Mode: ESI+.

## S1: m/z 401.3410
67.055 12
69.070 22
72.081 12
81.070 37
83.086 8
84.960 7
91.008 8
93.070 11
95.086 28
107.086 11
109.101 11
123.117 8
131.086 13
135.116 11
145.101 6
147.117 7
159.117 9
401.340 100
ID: Composition C27H45O2+; not identified further. Class: Steroids and steroid derivatives. Confidence 0.99. tR 6.7 min.
Fragment ions: m/z 401.340 C27H45O2+ precursor | m/z 159.117 C12H15+ | m/z 147.117 C11H15+ | m/z 145.101 C11H13+ | m/z 131.086 C10H11+ | m/z 123.117 C9H15+ | m/z 109.101 C8H13+ | m/z 107.086 C8H11+ | m/z 95.086 C7H11+ | m/z 93.070 C7H9+ | m/z 83.086 C6H11+ | m/z 81.070 C6H9+ | m/z 69.070 C5H9+ | m/z 67.055 C5H7+
Chance of each structure for C27H44O2 [M+H]+: alfacalcidol, C=C1C(=CC=C2CCCC3(C)C2CCC3C(C)CCCC(C)C)CC(O)CC1O (0.30) | Calcidiol, C=C1CCC(O)CC1=CC=C1CCCC2(C)C1CCC2C(C)CCCC(C)(C)O (0.13) | 7-Oxocholesterol, CC(C)CCCC(C)C1CCC2C3C(=O)C=C4CC(O)CCC4(C)C3CCC12C (0.09) | 25-epoxycholesterol, CC(CCC1OC1(C)C)C1CCC2C3CC=C4CC(O)CCC4(C)C3CCC12C (0.04) | something else (0.44)

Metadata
Organism or sample type: Mus musculus
Acquired on: Q Exactive Plus
Method: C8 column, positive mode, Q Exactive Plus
Time: 17 days after infection
Strain: C3H/HeJ
Material: liver
Treatment: infected, benznidazole
Health: acute Chagas disease
Data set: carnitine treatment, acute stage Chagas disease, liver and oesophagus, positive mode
